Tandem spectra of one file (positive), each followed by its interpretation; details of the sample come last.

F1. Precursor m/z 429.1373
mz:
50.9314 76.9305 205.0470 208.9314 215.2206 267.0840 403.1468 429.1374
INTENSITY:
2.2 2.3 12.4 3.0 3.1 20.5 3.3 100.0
The ion is C17H26NaO11+. Elutes at 0.4 min.
Fragment ions: 429.1374 C17H26NaO11+ precursor | 267.0840 C11H16NaO6+ | 205.0470 C9H10NaO4+

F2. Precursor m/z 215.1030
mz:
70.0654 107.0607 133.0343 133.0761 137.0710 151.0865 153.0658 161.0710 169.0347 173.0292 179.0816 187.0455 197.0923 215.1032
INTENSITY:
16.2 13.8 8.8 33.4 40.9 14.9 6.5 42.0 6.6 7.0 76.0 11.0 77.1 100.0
Ion C9H15N2O4+, likely [M+H]+ of C9H14N2O4; structure open. Elutes at 0.4 min.
Fragment ions: 215.1032 C9H15N2O4+ precursor | 197.0923 C9H13N2O3+ | 179.0816 C9H11N2O2+ | 161.0710 C9H9N2O+ | 153.0658 C7H9N2O2+ | 151.0865 C8H11N2O+ | 137.0710 C7H9N2O+ | 133.0761 C8H9N2+ | 107.0607 C6H7N2+ | 70.0654 C4H8N+

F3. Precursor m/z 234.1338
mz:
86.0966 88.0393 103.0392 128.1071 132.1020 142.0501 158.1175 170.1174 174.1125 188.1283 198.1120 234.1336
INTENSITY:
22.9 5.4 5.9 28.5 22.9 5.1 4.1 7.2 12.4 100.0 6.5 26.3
Ion C10H20NO5+, likely [M+H]+ of C10H19NO5; structure open. Elutes at 0.4 min.
Fragment ions: 234.1336 C10H20NO5+ precursor | 198.1120 C10H16NO3+ | 188.1283 C9H18NO3+ | 174.1125 C8H16NO3+ | 170.1174 C9H16NO2+ | 158.1175 C8H16NO2+ | 132.1020 C6H14NO2+ | 128.1071 C7H14NO+ | 103.0392 C4H7O3+ | 88.0393 C3H6NO2+ | 86.0966 C5H12N+
Ranked candidates for C10H19NO5 [M+H]+: CC(C)CC(NCC(O)CC(=O)O)C(=O)O (in silico) 16% | CC(C)CC(NCCC(O)C(=O)O)C(=O)O 11% | none of these 73%

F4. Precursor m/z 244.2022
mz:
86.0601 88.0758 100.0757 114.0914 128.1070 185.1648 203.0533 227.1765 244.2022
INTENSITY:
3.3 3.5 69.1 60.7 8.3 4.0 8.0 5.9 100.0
The ion is C12H26N3O2+. Elutes at 0.4 min.
Fragment ions: 244.2022 C12H26N3O2+ precursor | 227.1765 C12H23N2O2+ | 185.1648 C10H21N2O+ | 128.1070 C7H14NO+ | 114.0914 C6H12NO+ | 100.0757 C5H10NO+ | 88.0758 C4H10NO+ | 86.0601 C4H8NO+

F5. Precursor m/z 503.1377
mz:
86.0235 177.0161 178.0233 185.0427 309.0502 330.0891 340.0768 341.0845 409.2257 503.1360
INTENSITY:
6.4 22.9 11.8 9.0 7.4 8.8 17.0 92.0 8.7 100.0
Ion C19H28NaO14+, likely [M+Na]+ of C19H28O14; structure open. Class: Organooxygen compounds. Elutes at 0.4 min.
Fragment ions: 503.1360 C19H28NaO14+ precursor | 341.0845 C13H18NaO9+ | 340.0768 C13H17NaO9+• | 185.0427 C6H10NaO5+ | 178.0233 C7H7NaO4+• | 177.0161 C7H6NaO4+
Ranked candidates for C19H28O14 [M+Na]+: COc1cc(O)cc(OC2OC(CO)C(O)C(O)C2O)c1OC1OC(CO)C(O)C(O)C1O (in silico) 11% | COc1c(OC2OC(CO)C(O)C(O)C2O)ccc(OC2OC(CO)C(O)C(O)C2O)c1O (in silico) 4% | COc1cc(OC2OC(CO)C(O)C(O)C2O)cc(O)c1OC1OC(CO)C(O)C(O)C1O (in silico) 4% | none of these 81%

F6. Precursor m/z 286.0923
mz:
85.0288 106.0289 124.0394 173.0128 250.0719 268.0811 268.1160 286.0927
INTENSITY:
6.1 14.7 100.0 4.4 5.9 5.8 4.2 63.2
The ion is C12H16NO7+. Elutes at 0.4 min.
Fragment ions: 286.0927 C12H16NO7+ precursor | 268.0811 C12H14NO6+ | 250.0719 C12H12NO5+ | 124.0394 C6H6NO2+ | 106.0289 C6H4NO+ | 85.0288 C4H5O2+
Ranked candidates: Buchananine, O=C(OCC1OC(O)C(O)C(O)C1O)c1cccnc1 as [M+H]+ 25% | O=CC(O)C(O)C(O)C(O)COC(=O)c1ccncc1 as [M+H]+ 6% | O=CC(O)C(O)C(O)C(O)COC(=O)c1cccnc1 as [M+H]+ 5% | N-Glucosylnicotinate, O=C(O)c1ccc[n+](C2OC(CO)C(O)C(O)C2O)c1 as [M]+ 3% | none of these 61%

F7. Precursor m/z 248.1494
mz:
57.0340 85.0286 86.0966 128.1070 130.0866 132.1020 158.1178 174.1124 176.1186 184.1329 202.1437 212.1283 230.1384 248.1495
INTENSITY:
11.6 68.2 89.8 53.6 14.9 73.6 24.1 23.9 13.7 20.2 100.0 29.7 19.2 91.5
Level 3: CAR 4:0;O | C11H21NO5 | [M+H]+. Only the carbons, unsaturation and extra oxygens of the chain are known. Elutes at 0.4 min.
Fragment ions: 248.1495 C11H22NO5+ precursor | 230.1384 C11H20NO4+ | 212.1283 C11H18NO3+ | 202.1437 C10H20NO3+ | 184.1329 C10H18NO2+ | 174.1124 C8H16NO3+ | 158.1178 C8H16NO2+ | 132.1020 C6H14NO2+ | 130.0866 C6H12NO2+ | 128.1070 C7H14NO+ | 86.0966 C5H12N+ | 85.0286 C4H5O2+ | 57.0340 C3H5O+

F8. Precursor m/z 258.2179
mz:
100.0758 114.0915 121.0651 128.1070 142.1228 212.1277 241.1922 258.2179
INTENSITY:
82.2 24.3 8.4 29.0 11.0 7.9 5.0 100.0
Ion C13H28N3O2+, likely [M+H]+ of C13H27N3O2; structure open. Elutes at 0.5 min.
Fragment ions: 258.2179 C13H28N3O2+ precursor | 241.1922 C13H25N2O2+ | 142.1228 C8H16NO+ | 128.1070 C7H14NO+ | 121.0651 C8H9O+ | 114.0915 C6H12NO+ | 100.0758 C5H10NO+
Ranked candidates for C13H27N3O2 [M+H]+: CCCC(=O)NCCCCNCCCNC(C)=O (in silico) 12% | CCCC(=O)NCCCNCCCCNC(C)=O (in silico) 7% | none of these 81%

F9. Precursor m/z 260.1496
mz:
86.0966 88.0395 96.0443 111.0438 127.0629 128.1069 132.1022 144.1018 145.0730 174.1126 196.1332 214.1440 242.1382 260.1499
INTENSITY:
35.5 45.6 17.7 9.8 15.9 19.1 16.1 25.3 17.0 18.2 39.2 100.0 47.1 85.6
Ion C12H22NO5+, likely [M+H]+ of C12H21NO5; structure open. Elutes at 0.5 min.
Fragment ions: 260.1499 C12H22NO5+ precursor | 242.1382 C12H20NO4+ | 214.1440 C11H20NO3+ | 196.1332 C11H18NO2+ | 174.1126 C8H16NO3+ | 144.1018 C7H14NO2+ | 132.1022 C6H14NO2+ | 128.1069 C7H14NO+ | 111.0438 C6H7O2+ | 96.0443 C5H6NO+ | 88.0395 C3H6NO2+ | 86.0966 C5H12N+

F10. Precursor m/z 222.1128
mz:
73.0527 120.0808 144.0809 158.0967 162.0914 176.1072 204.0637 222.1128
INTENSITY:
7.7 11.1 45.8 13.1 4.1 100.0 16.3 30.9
The ion is C12H16NO3+. Class: Carboxylic acids and derivatives. Elutes at 0.6 min.
Fragment ions: 222.1128 C12H16NO3+ precursor | 176.1072 C11H14NO+ | 162.0914 C10H12NO+ | 158.0967 C11H12N+ | 144.0809 C10H10N+ | 120.0808 C8H10N+
Ranked candidates for C12H17NO4 [M+H-H2O]+: CC(NC(Cc1ccccc1)C(=O)O)C(O)O 18% | none of these 82%

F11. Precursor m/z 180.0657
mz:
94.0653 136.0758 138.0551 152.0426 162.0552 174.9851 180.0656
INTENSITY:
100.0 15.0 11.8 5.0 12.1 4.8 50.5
Neutral formula C9H9NO3 ([M+H]+); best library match 4-Acetamidobenzoic acid, SMILES CC(=O)Nc1ccc(C(=O)O)cc1. Elutes at 1.9 min.
Fragment ions: 180.0656 C9H10NO3+ precursor | 162.0552 C9H8NO2+ | 138.0551 C7H8NO2+ | 136.0758 C8H10NO+ | 94.0653 C6H8N+

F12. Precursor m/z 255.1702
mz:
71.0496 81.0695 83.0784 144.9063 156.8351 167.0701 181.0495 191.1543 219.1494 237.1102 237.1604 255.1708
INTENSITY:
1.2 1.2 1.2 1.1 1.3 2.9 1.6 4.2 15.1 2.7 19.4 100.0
Ion C13H23N2O3+, likely [M+H]+ of C13H22N2O3; structure open. Elutes at 2.0 min.
Fragment ions: 255.1708 C13H23N2O3+ precursor | 237.1604 C13H21N2O2+ | 219.1494 C13H19N2O+ | 191.1543 C12H19N2+ | 167.0701 C9H11O3+ | 81.0695 C6H9+ | 71.0496 C4H7O+
Ranked candidates for C13H22N2O3 [M+H]+: O=C(O)CCCCCCCCC(O)c1cnc[nH]1 (in silico) 11% | none of these 89%

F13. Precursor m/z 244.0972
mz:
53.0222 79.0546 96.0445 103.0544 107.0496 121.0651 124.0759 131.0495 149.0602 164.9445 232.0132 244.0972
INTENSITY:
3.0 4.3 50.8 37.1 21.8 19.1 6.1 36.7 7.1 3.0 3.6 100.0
The ion is C14H14NO3+. Elutes at 2.1 min.
Fragment ions: 244.0972 C14H14NO3+ precursor | 149.0602 C9H9O2+ | 131.0495 C9H7O+ | 124.0759 C7H10NO+ | 121.0651 C8H9O+ | 107.0496 C7H7O+ | 103.0544 C8H7+ | 96.0445 C5H6NO+ | 79.0546 C6H7+
Ranked candidates for C14H14NO3 [M]+: 2-(3-hydroxypyridin-1-ium-1-yl)-3-phenylpropanoate, O=C(O)C(Cc1ccccc1)[n+]1cccc(O)c1 30% | none of these 70%

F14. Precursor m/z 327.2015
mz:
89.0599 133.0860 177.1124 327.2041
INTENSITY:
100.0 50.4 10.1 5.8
The ion is C14H31O8+. Elutes at 2.1 min.
Fragment ions: 327.2041 C14H31O8+ precursor | 177.1124 C8H17O4+ | 133.0860 C6H13O3+ | 89.0599 C4H9O2+

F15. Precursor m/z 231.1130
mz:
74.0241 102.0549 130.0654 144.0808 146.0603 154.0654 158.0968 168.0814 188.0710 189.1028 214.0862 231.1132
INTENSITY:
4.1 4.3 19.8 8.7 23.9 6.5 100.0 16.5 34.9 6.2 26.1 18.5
Level 2: Tetrahydroharman-3-carboxylic acid | C13H14N2O2 | [M+H]+ | CC1NC(C(=O)O)Cc2c1[nH]c1ccccc21. Elutes at 2.1 min.
Fragment ions: 231.1132 C13H15N2O2+ precursor | 214.0862 C13H12NO2+ | 188.0710 C11H10NO2+ | 168.0814 C12H10N+ | 158.0968 C11H12N+ | 154.0654 C11H8N+ | 146.0603 C9H8NO+ | 144.0808 C10H10N+ | 130.0654 C9H8N+ indolylmethyl (quinolinium) | 102.0549 C4H8NO2+ | 74.0241 C2H4NO2+

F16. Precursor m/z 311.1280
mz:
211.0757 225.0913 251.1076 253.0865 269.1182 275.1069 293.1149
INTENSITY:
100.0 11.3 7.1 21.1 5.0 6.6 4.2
The ion is C19H19O4+. Elutes at 2.1 min.
Fragment ions: 275.1069 C19H15O2+ | 269.1182 C17H17O3+ | 253.0865 C16H13O3+ | 251.1076 C17H15O2+ | 225.0913 C15H13O2+ | 211.0757 C14H11O2+

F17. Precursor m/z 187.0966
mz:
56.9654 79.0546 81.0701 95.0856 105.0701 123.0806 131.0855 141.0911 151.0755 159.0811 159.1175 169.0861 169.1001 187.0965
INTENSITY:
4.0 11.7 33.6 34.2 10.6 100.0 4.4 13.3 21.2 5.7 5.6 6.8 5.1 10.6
The ion is C9H15O4+. Elutes at 2.2 min.
Fragment ions: 187.0965 C9H15O4+ precursor | 169.0861 C9H13O3+ | 151.0755 C9H11O2+ | 141.0911 C8H13O2+ | 123.0806 C8H11O+ | 105.0701 C8H9+ | 95.0856 C7H11+ | 81.0701 C6H9+ | 79.0546 C6H7+

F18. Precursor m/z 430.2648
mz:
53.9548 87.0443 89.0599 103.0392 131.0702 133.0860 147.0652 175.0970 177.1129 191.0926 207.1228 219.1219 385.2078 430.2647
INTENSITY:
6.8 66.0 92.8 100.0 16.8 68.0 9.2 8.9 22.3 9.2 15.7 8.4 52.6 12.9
Ion C18H40NO10+, likely [M+NH4]+ of C18H36O10; structure open. Elutes at 2.3 min.
Fragment ions: 430.2647 C18H40NO10+ precursor | 385.2078 C16H33O10+ | 219.1219 C10H19O5+ | 207.1228 C9H19O5+ | 177.1129 C8H17O4+ | 175.0970 C8H15O4+ | 147.0652 C6H11O4+ | 133.0860 C6H13O3+ | 131.0702 C6H11O3+ | 103.0392 C4H7O3+ | 89.0599 C4H9O2+ | 87.0443 C4H7O2+
Ranked candidates for C18H36O10 [M+NH4]+: CCOC(=O)COCCOCCOCCOCCOCCOCCOCCO 35% | COC(=O)CCOCCOCCOCCOCCOCCOCCOCCO 13% | none of these 52%

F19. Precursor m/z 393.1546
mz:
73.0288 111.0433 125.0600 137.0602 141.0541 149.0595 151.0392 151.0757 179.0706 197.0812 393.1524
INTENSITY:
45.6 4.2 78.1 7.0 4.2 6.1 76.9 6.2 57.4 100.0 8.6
The ion is C20H25O8+. Class: Organooxygen compounds. Elutes at 2.4 min.
Fragment ions: 393.1524 C20H25O8+ precursor | 197.0812 C10H13O4+ | 179.0706 C10H11O3+ | 151.0757 C9H11O2+ | 151.0392 C8H7O3+ | 149.0595 C9H9O2+ | 141.0541 C7H9O3+ | 137.0602 C8H9O2+ | 125.0600 C7H9O2+ | 111.0433 C6H7O2+ | 73.0288 C3H5O2+

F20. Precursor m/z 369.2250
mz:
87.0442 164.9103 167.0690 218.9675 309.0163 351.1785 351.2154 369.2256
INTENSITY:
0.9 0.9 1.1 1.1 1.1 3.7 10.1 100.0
Ion C18H34NaO6+, likely [M+Na]+ of C18H34O6; structure open. Elutes at 2.4 min.
Fragment ions: 369.2256 C18H34NaO6+ precursor | 351.2154 C18H32NaO5+ | 167.0690 C7H12NaO3+ | 87.0442 C4H7O2+
Ranked candidates for C18H34O6 [M+Na]+: Phloionic acid, O=C(O)CCCCCCCC(O)C(O)CCCCCCCC(=O)O 14% | 13-(2,3-dihydroxycyclopentyl)-6,7-dihydroxytridecanoic acid, O=C(O)CCCCC(O)C(O)CCCCCCC1CCC(O)C1O 3% | none of these 83%

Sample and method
Sample origin: Homo sapiens
Mass spectrometer: Q Exactive
Method: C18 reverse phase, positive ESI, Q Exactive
Extract: ethanol-water (9:1)
Clinical group: Staphylococcus aureus device infection
Treatment: bacteriophage therapy with antibiotics
Material: feces swab
Time: day 14
Study: Bacteriophage
